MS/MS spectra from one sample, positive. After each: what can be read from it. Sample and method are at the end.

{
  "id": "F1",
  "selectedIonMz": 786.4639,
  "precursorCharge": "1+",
  "peakList": {"109.065": [100, "C7H9O+"],"174.113": [42, "C8H16NO3+"],"83.050": [25, "C5H7O+"],"85.065": [10, "C5H9O+ (piece *C(=O)CC(C)C)"],"229.144": [9, "C12H21O4+ (piece *C1CC(C)(O)C(OC(=O)CC(C)C)C(C)O1)"],"88.076": [7, "C4H10NO+"],"57.071": [6, "C4H9+ (piece *CC(C)C)"],"156.102": [5, "C8H14NO2+"]}
}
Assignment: Putatively Turimycin H-5 (C40H67NO14, [M+H]+): COC1C(O)CC(=O)OC(C)CC=CC=CC(O)C(C)CC(CC=O)C1OC1OC(C)C(OC2CC(C)(O)C(OC(=O)CC(C)C)C(C)O2)C(N(C)C)C1O. Eluted at 383 s.

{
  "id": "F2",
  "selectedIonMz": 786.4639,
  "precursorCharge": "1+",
  "peakList": {"109.065": [100, "C7H9O+"],"174.113": [41, "C8H16NO3+"],"83.050": [24, "C5H7O+"],"85.065": [12, "C5H9O+ (piece *C(=O)CC(C)C)"],"229.144": [8, "C12H21O4+ (piece *C1CC(C)(O)C(OC(=O)CC(C)C)C(C)O1)"],"57.071": [7, "C4H9+ (piece *CC(C)C)"],"88.076": [7, "C4H10NO+"],"156.102": [5, "C8H14NO2+"],"116.071": [4, "C5H10NO2+"]}
}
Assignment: [M+H]+ of Turimycin H-5 (C40H67NO14); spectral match. COC1C(O)CC(=O)OC(C)CC=CC=CC(O)C(C)CC(CC=O)C1OC1OC(C)C(OC2CC(C)(O)C(OC(=O)CC(C)C)C(C)O2)C(N(C)C)C1O. Eluted at 384 s.

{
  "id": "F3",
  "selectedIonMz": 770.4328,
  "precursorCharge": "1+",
  "peakList": {"109.065": [100, "C7H9O+"],"174.113": [35, "C8H16NO3+"],"83.050": [24, "C5H7O+"],"71.050": [8, "C4H7O+"],"88.076": [8, "C4H10NO+"],"215.128": [5, "C11H19O4+"],"156.102": [4, "C8H14NO2+"]}
}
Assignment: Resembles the [M+H]+ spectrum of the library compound (COC1C(O)CC(=O)OC(C)C=CC=CCC(=O)C(C)CC(CC=O)C1OC1OC(C)C(OC2CC(C)(O)C(OC(=O)CC(C)C)C(C)O2)C(N(C)C)C1O, m/z 784.4478); the precursor differs by -CH2. Likely C39H63NO14, observed as [M+H]+. Most simply one CH2 fewer (demethylated form or lower homolog), position undetermined. Eluted at 384 s.

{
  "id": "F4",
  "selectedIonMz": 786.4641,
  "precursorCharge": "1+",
  "peakList": {"109.065": [100, "C7H9O+"],"174.113": [37, "C8H16NO3+"],"83.050": [26, "C5H7O+"],"85.065": [11, "C5H9O+ (piece *C(=O)CC(C)C)"],"229.144": [7, "C12H21O4+ (piece *C1CC(C)(O)C(OC(=O)CC(C)C)C(C)O1)"],"88.076": [7, "C4H10NO+"],"57.071": [6, "C4H9+ (piece *CC(C)C)"],"156.102": [5, "C8H14NO2+"]}
}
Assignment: [M+H]+, C40H67NO14, COC1C(O)CC(=O)OC(C)CC=CC=CC(O)C(C)CC(CC=O)C1OC1OC(C)C(OC2CC(C)(O)C(OC(=O)CC(C)C)C(C)O2)C(N(C)C)C1O, Turimycin H-5 [level 2]. Eluted at 385 s.

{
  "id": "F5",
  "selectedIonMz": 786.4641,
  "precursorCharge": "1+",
  "peakList": {"109.065": [100, "C7H9O+"],"174.113": [38, "C8H16NO3+"],"83.050": [27, "C5H7O+"],"85.065": [11, "C5H9O+ (piece *C(=O)CC(C)C)"],"88.076": [8, "C4H10NO+"],"229.144": [7, "C12H21O4+ (piece *C1CC(C)(O)C(OC(=O)CC(C)C)C(C)O1)"],"57.071": [6, "C4H9+ (piece *CC(C)C)"],"156.102": [5, "C8H14NO2+"],"116.071": [4, "C5H10NO2+"]}
}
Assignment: Neutral formula C40H67NO14 ([M+H]+); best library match Turimycin H-5, SMILES COC1C(O)CC(=O)OC(C)CC=CC=CC(O)C(C)CC(CC=O)C1OC1OC(C)C(OC2CC(C)(O)C(OC(=O)CC(C)C)C(C)O2)C(N(C)C)C1O. Eluted at 385 s.

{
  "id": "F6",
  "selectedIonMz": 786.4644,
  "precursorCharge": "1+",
  "peakList": {"109.065": [100, "C7H9O+"],"174.113": [35, "C8H16NO3+"],"83.050": [24, "C5H7O+"],"85.065": [10, "C5H9O+ (piece *C(=O)CC(C)C)"],"229.144": [8, "C12H21O4+ (piece *C1CC(C)(O)C(OC(=O)CC(C)C)C(C)O1)"],"57.071": [7, "C4H9+ (piece *CC(C)C)"],"88.076": [7, "C4H10NO+"],"156.102": [5, "C8H14NO2+"],"98.097": [4, "C6H12N+"]}
}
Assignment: Level 2: Turimycin H-5 | C40H67NO14 | [M+H]+ | COC1C(O)CC(=O)OC(C)CC=CC=CC(O)C(C)CC(CC=O)C1OC1OC(C)C(OC2CC(C)(O)C(OC(=O)CC(C)C)C(C)O2)C(N(C)C)C1O. Eluted at 386 s.

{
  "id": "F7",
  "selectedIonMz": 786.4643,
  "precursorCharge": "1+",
  "peakList": {"109.065": [100, "C7H9O+"],"174.113": [35, "C8H16NO3+"],"83.050": [25, "C5H7O+"],"85.065": [13, "C5H9O+ (piece *C(=O)CC(C)C)"],"229.143": [7, "C12H21O4+ (piece *C1CC(C)(O)C(OC(=O)CC(C)C)C(C)O1)"],"57.071": [6, "C4H9+ (piece *CC(C)C)"],"88.076": [6, "C4H10NO+"]}
}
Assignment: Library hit: Turimycin H-5; C40H67NO14; [M+H]+; COC1C(O)CC(=O)OC(C)CC=CC=CC(O)C(C)CC(CC=O)C1OC1OC(C)C(OC2CC(C)(O)C(OC(=O)CC(C)C)C(C)O2)C(N(C)C)C1O. Eluted at 387 s.

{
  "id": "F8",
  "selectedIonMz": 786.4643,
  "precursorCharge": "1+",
  "peakList": {"109.065": [100, "C7H9O+"],"174.113": [36, "C8H16NO3+"],"83.050": [25, "C5H7O+"],"85.065": [11, "C5H9O+ (piece *C(=O)CC(C)C)"],"88.076": [7, "C4H10NO+"],"229.143": [7, "C12H21O4+ (piece *C1CC(C)(O)C(OC(=O)CC(C)C)C(C)O1)"],"57.071": [7, "C4H9+ (piece *CC(C)C)"],"156.102": [4, "C8H14NO2+"]}
}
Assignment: [M+H]+ of Turimycin H-5 (C40H67NO14); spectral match. COC1C(O)CC(=O)OC(C)CC=CC=CC(O)C(C)CC(CC=O)C1OC1OC(C)C(OC2CC(C)(O)C(OC(=O)CC(C)C)C(C)O2)C(N(C)C)C1O. Eluted at 387 s.

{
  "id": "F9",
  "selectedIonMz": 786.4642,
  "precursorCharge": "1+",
  "peakList": {"109.065": [100, "C7H9O+"],"174.113": [36, "C8H16NO3+"],"83.050": [25, "C5H7O+"],"85.065": [10, "C5H9O+ (piece *C(=O)CC(C)C)"],"229.144": [8, "C12H21O4+ (piece *C1CC(C)(O)C(OC(=O)CC(C)C)C(C)O1)"],"57.071": [7, "C4H9+ (piece *CC(C)C)"],"88.076": [7, "C4H10NO+"],"156.102": [4, "C8H14NO2+"]}
}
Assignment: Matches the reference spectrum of Turimycin H-5. Formula C40H67NO14, ion [M+H]+, structure COC1C(O)CC(=O)OC(C)CC=CC=CC(O)C(C)CC(CC=O)C1OC1OC(C)C(OC2CC(C)(O)C(OC(=O)CC(C)C)C(C)O2)C(N(C)C)C1O. Eluted at 388 s.

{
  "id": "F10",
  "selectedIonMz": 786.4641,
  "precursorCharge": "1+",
  "peakList": {"109.065": [100, "C7H9O+"],"174.113": [35, "C8H16NO3+"],"83.050": [23, "C5H7O+"],"85.065": [10, "C5H9O+ (piece *C(=O)CC(C)C)"],"229.143": [6, "C12H21O4+ (piece *C1CC(C)(O)C(OC(=O)CC(C)C)C(C)O1)"],"88.076": [6, "C4H10NO+"],"57.071": [6, "C4H9+ (piece *CC(C)C)"],"98.097": [4, "C6H12N+"]}
}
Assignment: Level 2: Turimycin H-5 | C40H67NO14 | [M+H]+ | COC1C(O)CC(=O)OC(C)CC=CC=CC(O)C(C)CC(CC=O)C1OC1OC(C)C(OC2CC(C)(O)C(OC(=O)CC(C)C)C(C)O2)C(N(C)C)C1O. Eluted at 389 s.

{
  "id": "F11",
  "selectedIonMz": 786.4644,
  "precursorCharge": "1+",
  "peakList": {"109.065": [100, "C7H9O+"],"174.113": [35, "C8H16NO3+"],"83.050": [26, "C5H7O+"],"85.065": [11, "C5H9O+ (piece *C(=O)CC(C)C)"],"88.076": [7, "C4H10NO+"],"57.071": [6, "C4H9+ (piece *CC(C)C)"],"229.144": [6, "C12H21O4+ (piece *C1CC(C)(O)C(OC(=O)CC(C)C)C(C)O1)"]}
}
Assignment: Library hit: Turimycin H-5; C40H67NO14; [M+H]+; COC1C(O)CC(=O)OC(C)CC=CC=CC(O)C(C)CC(CC=O)C1OC1OC(C)C(OC2CC(C)(O)C(OC(=O)CC(C)C)C(C)O2)C(N(C)C)C1O. Eluted at 390 s.

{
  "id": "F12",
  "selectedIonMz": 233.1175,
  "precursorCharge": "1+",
  "peakList": {"187.112": [100, "C13H15O+"],"159.117": [40, "C12H15+"],"233.117": [22, "C14H17O3+ (precursor)"],"131.086": [13, "C10H11+"],"215.106": [11, "C14H15O2+"],"117.070": 9,"169.101": [9, "C13H13+"],"129.070": 7,"212.952": 6,"145.101": [5, "C11H13+"],"177.054": 5,"198.008": 5,"144.093": 4,"194.941": 4}
}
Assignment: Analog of 8,9-epoxy-14-oxo-germacra-1,10E,4,5Z,7,11-trienolide (C=C1C(=O)OC2C=C(C)CCC=C(C=O)C3OC3C12); mass difference -27.9949, -CO. Formula C14H16O3, [M+H]+. The link is tentative. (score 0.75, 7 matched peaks). Eluted at 390 s.

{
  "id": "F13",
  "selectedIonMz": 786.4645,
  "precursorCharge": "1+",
  "peakList": {"109.065": [100, "C7H9O+"],"174.113": [38, "C8H16NO3+"],"83.050": [25, "C5H7O+"],"85.065": [11, "C5H9O+ (piece *C(=O)CC(C)C)"],"229.143": [8, "C12H21O4+ (piece *C1CC(C)(O)C(OC(=O)CC(C)C)C(C)O1)"],"88.076": [7, "C4H10NO+"],"57.071": [7, "C4H9+ (piece *CC(C)C)"],"156.102": [4, "C8H14NO2+"],"116.071": [4, "C5H10NO2+"],"160.097": 4}
}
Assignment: Putatively Turimycin H-5 (C40H67NO14, [M+H]+): COC1C(O)CC(=O)OC(C)CC=CC=CC(O)C(C)CC(CC=O)C1OC1OC(C)C(OC2CC(C)(O)C(OC(=O)CC(C)C)C(C)O2)C(N(C)C)C1O. Eluted at 390 s.

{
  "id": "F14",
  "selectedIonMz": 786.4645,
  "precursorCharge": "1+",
  "peakList": {"109.065": [100, "C7H9O+"],"174.113": [39, "C8H16NO3+"],"83.050": [26, "C5H7O+"],"85.065": [8, "C5H9O+ (piece *C(=O)CC(C)C)"],"88.077": [7, "C4H10NO+"],"160.097": 7,"229.143": [6, "C12H21O4+ (piece *C1CC(C)(O)C(OC(=O)CC(C)C)C(C)O1)"],"81.070": [5, "C6H9+"],"57.071": [5, "C4H9+ (piece *CC(C)C)"]}
}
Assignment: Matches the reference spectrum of Turimycin H-5. Formula C40H67NO14, ion [M+H]+, structure COC1C(O)CC(=O)OC(C)CC=CC=CC(O)C(C)CC(CC=O)C1OC1OC(C)C(OC2CC(C)(O)C(OC(=O)CC(C)C)C(C)O2)C(N(C)C)C1O. Eluted at 391 s.

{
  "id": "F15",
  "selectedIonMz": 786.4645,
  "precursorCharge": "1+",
  "peakList": {"109.065": [100, "C7H9O+"],"174.113": [32, "C8H16NO3+"],"83.050": [15, "C5H7O+"],"160.097": 11,"85.066": [6, "C5H9O+"],"224.784": 5,"69.034": 5,"113.059": 4,"81.070": [4, "C6H9+"],"229.144": [4, "C12H21O4+"]}
}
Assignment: Level 3: C40H67NO14 | [M+H]+ | Turimycin H-5 or isomer | C1(OC(=O)CC(C)C)C(C)OC(OC2C(C)OC(OC3C(CC=O)CC(C)C(O)C=CC=CCC(C)OC(=O)CC(O)C3OC)C(O)C2N(C)C)CC1(C)O. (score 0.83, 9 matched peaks). Eluted at 392 s.

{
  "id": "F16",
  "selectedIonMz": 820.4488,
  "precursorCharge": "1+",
  "peakList": {"109.065": [100, "C7H9O+"],"174.113": [43, "C8H16NO3+"],"91.055": [34, "C7H7+"],"83.050": [25, "C5H7O+"],"88.076": [9, "C4H10NO+"],"263.128": [5, "C15H19O4+"],"98.097": [4, "C6H12N+"],"217.935": 4}
}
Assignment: Composition C43H66NO14+; not identified further. Eluted at 393 s.

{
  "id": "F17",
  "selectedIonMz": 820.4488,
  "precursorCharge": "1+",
  "peakList": {"109.065": [100, "C7H9O+"],"174.113": [49, "C8H16NO3+"],"91.055": [30, "C7H7+"],"83.050": [28, "C5H7O+"],"88.076": [11, "C4H10NO+"],"303.316": 6,"263.128": [6, "C15H19O4+"],"156.102": [5, "C8H14NO2+"],"81.071": [5, "C6H9+"]}
}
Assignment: C43H66NO14+; most likely C43H65NO14 as [M+H]+. No structure assigned. Likely class: Organooxygen compounds. Eluted at 393 s.
Candidates for C43H65NO14 [M+H]+, with the chance of each: COC1C(O)CC(=O)OC(C)CC=CC=CC(O)C(C)CC(CC=O)C1OC1OC(C)C(OC2CC(C)(O)C(OC(=O)Cc3ccccc3)C(C)O2)C(N(C)C)C1O (in silico) (20%); something else (80%)

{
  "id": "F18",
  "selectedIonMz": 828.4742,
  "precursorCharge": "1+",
  "peakList": {"109.065": [100, "C7H9O+"],"174.113": [42, "C8H16NO3+"],"83.050": [25, "C5H7O+"],"85.065": [11, "C5H9O+ (piece *C(=O)CC(C)C)"],"88.076": [8, "C4H10NO+"],"229.143": [6, "C12H21O4+ (piece *C1CC(C)(O)C(OC(=O)CC(C)C)C(C)O1)"],"156.102": [6, "C8H14NO2+"],"116.071": [5, "C5H10NO2+"],"98.097": [5, "C6H12N+"]}
}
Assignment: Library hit: josamycin; C42H69NO15; [M+H]+; COC1C(OC(C)=O)CC(=O)OC(C)CC=CC=CC(O)C(C)CC(CC=O)C1OC1OC(C)C(OC2CC(C)(O)C(OC(=O)CC(C)C)C(C)O2)C(N(C)C)C1O. Eluted at 396 s.

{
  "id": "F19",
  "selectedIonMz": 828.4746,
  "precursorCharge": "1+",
  "peakList": {"109.065": [100, "C7H9O+"],"174.113": [45, "C8H16NO3+"],"83.050": [25, "C5H7O+"],"85.065": [11, "C5H9O+ (piece *C(=O)CC(C)C)"],"88.076": [9, "C4H10NO+"],"229.144": [6, "C12H21O4+ (piece *C1CC(C)(O)C(OC(=O)CC(C)C)C(C)O1)"],"116.071": [5, "C5H10NO2+"],"98.097": [5, "C6H12N+"],"156.102": [5, "C8H14NO2+"]}
}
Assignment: [M+H]+, C42H69NO15, COC1C(OC(C)=O)CC(=O)OC(C)CC=CC=CC(O)C(C)CC(CC=O)C1OC1OC(C)C(OC2CC(C)(O)C(OC(=O)CC(C)C)C(C)O2)C(N(C)C)C1O, josamycin [level 2]. Eluted at 396 s.

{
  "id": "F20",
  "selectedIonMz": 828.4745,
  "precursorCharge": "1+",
  "peakList": {"109.065": [100, "C7H9O+"],"174.113": [43, "C8H16NO3+"],"83.050": [24, "C5H7O+"],"85.065": [10, "C5H9O+ (piece *C(=O)CC(C)C)"],"88.076": [9, "C4H10NO+"],"229.144": [6, "C12H21O4+ (piece *C1CC(C)(O)C(OC(=O)CC(C)C)C(C)O1)"],"116.071": [5, "C5H10NO2+"],"156.102": [5, "C8H14NO2+"],"98.097": [5, "C6H12N+"]}
}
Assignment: [M+H]+, C42H69NO15, COC1C(OC(C)=O)CC(=O)OC(C)CC=CC=CC(O)C(C)CC(CC=O)C1OC1OC(C)C(OC2CC(C)(O)C(OC(=O)CC(C)C)C(C)O2)C(N(C)C)C1O, josamycin [level 2]. Eluted at 397 s.

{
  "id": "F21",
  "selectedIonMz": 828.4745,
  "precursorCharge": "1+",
  "peakList": {"109.065": [100, "C7H9O+"],"174.113": [46, "C8H16NO3+"],"83.050": [24, "C5H7O+"],"85.065": [9, "C5H9O+ (piece *C(=O)CC(C)C)"],"88.076": [8, "C4H10NO+"],"229.143": [7, "C12H21O4+ (piece *C1CC(C)(O)C(OC(=O)CC(C)C)C(C)O1)"],"156.102": [5, "C8H14NO2+"],"98.097": [5, "C6H12N+"]}
}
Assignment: Putatively josamycin (C42H69NO15, [M+H]+): COC1C(OC(C)=O)CC(=O)OC(C)CC=CC=CC(O)C(C)CC(CC=O)C1OC1OC(C)C(OC2CC(C)(O)C(OC(=O)CC(C)C)C(C)O2)C(N(C)C)C1O. Eluted at 398 s.

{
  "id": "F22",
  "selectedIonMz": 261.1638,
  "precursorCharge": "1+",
  "peakList": {"261.164": [100, "C20H21+ (precursor)"],"205.101": [35, "C16H13+"],"191.086": [22, "C15H11+"],"203.086": [22, "C16H11+"],"57.071": [20, "C4H9+"],"219.117": [19, "C17H15+"],"231.117": [13, "C18H15+"],"246.141": [11, "C19H18+•"],"204.094": [9, "C16H12+•"],"217.101": [8, "C17H13+"],"218.109": [7, "C17H14+•"],"141.070": [7, "C11H9+"],"190.078": [7, "C15H10+•"],"69.071": [5, "C5H9+"],"202.078": 5,"155.085": [5, "C12H11+"],"167.086": [5, "C13H11+"],"232.124": [4, "C18H16+•"]}
}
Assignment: Composition C20H21+; not identified further. Eluted at 398 s.

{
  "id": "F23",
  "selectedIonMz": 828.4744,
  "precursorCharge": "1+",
  "peakList": {"109.065": [100, "C7H9O+"],"174.113": [41, "C8H16NO3+"],"83.050": [25, "C5H7O+"],"85.065": [9, "C5H9O+ (piece *C(=O)CC(C)C)"],"88.076": [8, "C4H10NO+"],"229.144": [6, "C12H21O4+ (piece *C1CC(C)(O)C(OC(=O)CC(C)C)C(C)O1)"],"156.102": [5, "C8H14NO2+"],"98.097": [4, "C6H12N+"],"116.071": [4, "C5H10NO2+"]}
}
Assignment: josamycin, C42H69NO15, [M+H]+, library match (level 2). SMILES COC1C(OC(C)=O)CC(=O)OC(C)CC=CC=CC(O)C(C)CC(CC=O)C1OC1OC(C)C(OC2CC(C)(O)C(OC(=O)CC(C)C)C(C)O2)C(N(C)C)C1O. Eluted at 398 s.

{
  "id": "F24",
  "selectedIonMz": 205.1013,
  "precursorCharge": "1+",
  "peakList": {"205.101": [100, "C16H13+ (precursor)"],"190.078": [22, "C15H10+•"],"203.086": 16,"202.078": 3,"189.070": [2, "C15H9+"]}
}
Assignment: Composition C16H13+; not identified further. Eluted at 398 s.

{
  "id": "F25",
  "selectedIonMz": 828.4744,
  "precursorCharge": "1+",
  "peakList": {"109.065": [100, "C7H9O+"],"174.113": [40, "C8H16NO3+"],"83.050": [23, "C5H7O+"],"85.065": [10, "C5H9O+ (piece *C(=O)CC(C)C)"],"88.076": [8, "C4H10NO+"],"229.144": [6, "C12H21O4+ (piece *C1CC(C)(O)C(OC(=O)CC(C)C)C(C)O1)"],"156.102": [5, "C8H14NO2+"],"116.071": [4, "C5H10NO2+"]}
}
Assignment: [M+H]+, C42H69NO15, COC1C(OC(C)=O)CC(=O)OC(C)CC=CC=CC(O)C(C)CC(CC=O)C1OC1OC(C)C(OC2CC(C)(O)C(OC(=O)CC(C)C)C(C)O2)C(N(C)C)C1O, josamycin [level 2]. Eluted at 399 s.

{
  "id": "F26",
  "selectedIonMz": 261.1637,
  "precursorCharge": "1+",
  "peakList": {"261.164": [100, "C20H21+ (precursor)"],"205.101": [33, "C16H13+"],"57.071": [25, "C4H9+"],"191.086": [24, "C15H11+"],"203.086": [20, "C16H11+"],"219.117": [19, "C17H15+"],"231.117": [13, "C18H15+"],"246.141": [11, "C19H18+•"],"190.077": [9, "C15H10+•"],"204.093": [9, "C16H12+•"],"218.109": [8, "C17H14+•"],"217.102": [8, "C17H13+"],"141.070": [8, "C11H9+"],"179.086": [6, "C14H11+"],"69.071": [5, "C5H9+"],"232.125": [5, "C18H16+•"],"165.070": [5, "C13H9+"],"155.086": [5, "C12H11+"]}
}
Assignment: Composition C20H21+; not identified further. Eluted at 399 s.

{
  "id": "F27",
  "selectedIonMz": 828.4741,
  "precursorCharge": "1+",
  "peakList": {"109.065": [100, "C7H9O+"],"174.113": [37, "C8H16NO3+"],"83.050": [25, "C5H7O+"],"85.065": [11, "C5H9O+ (piece *C(=O)CC(C)C)"],"88.076": [8, "C4H10NO+"],"229.144": [6, "C12H21O4+ (piece *C1CC(C)(O)C(OC(=O)CC(C)C)C(C)O1)"],"156.101": [5, "C8H14NO2+"]}
}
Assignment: [M+H]+ of josamycin (C42H69NO15); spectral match. O=C(CC(C)C)OC1C(C)OC(OC2C(C)OC(OC3C(CC=O)CC(C)C(O)C=CC=CCC(C)OC(=O)CC(OC(C)=O)C3OC)C(O)C2N(C)C)CC1(C)O. Eluted at 400 s.

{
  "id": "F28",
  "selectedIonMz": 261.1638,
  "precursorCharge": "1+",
  "peakList": {"261.164": [100, "C20H21+ (precursor)"],"205.101": [38, "C16H13+"],"57.071": [26, "C4H9+"],"191.085": [24, "C15H11+"],"203.085": [22, "C16H11+"],"219.117": [20, "C17H15+"],"231.117": [12, "C18H15+"],"246.140": [11, "C19H18+•"],"218.110": [10, "C17H14+•"],"204.093": [10, "C16H12+•"],"217.101": [8, "C17H13+"],"155.085": [7, "C12H11+"],"190.078": [6, "C15H10+•"],"141.070": [5, "C11H9+"],"232.123": 5,"179.085": [5, "C14H11+"],"167.086": [4, "C13H11+"],"165.070": [4, "C13H9+"]}
}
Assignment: Composition C20H21+; not identified further. Eluted at 400 s.

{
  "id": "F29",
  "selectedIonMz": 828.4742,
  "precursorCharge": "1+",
  "peakList": {"109.065": [100, "C7H9O+"],"174.113": [40, "C8H16NO3+"],"83.050": [25, "C5H7O+"],"85.065": [9, "C5H9O+ (piece *C(=O)CC(C)C)"],"88.076": [8, "C4H10NO+"],"229.144": [8, "C12H21O4+ (piece *C1CC(C)(O)C(OC(=O)CC(C)C)C(C)O1)"],"98.097": [5, "C6H12N+"],"116.071": [4, "C5H10NO2+"]}
}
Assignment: Neutral formula C42H69NO15 ([M+H]+); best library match josamycin, SMILES COC1C(OC(C)=O)CC(=O)OC(C)CC=CC=CC(O)C(C)CC(CC=O)C1OC1OC(C)C(OC2CC(C)(O)C(OC(=O)CC(C)C)C(C)O2)C(N(C)C)C1O. Eluted at 400 s.

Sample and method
Instrument: Q Exactive HF
Study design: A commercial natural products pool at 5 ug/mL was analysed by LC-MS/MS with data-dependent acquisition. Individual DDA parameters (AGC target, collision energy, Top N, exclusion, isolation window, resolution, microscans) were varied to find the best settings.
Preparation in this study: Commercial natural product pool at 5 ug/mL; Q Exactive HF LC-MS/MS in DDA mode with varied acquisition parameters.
Run details: material: commercial natural products pool; method: DDA, dynamic exclusion off; dose: 5 ug/mL
Dataset: LC-MS/MS DDA Method Optimization Natural Products
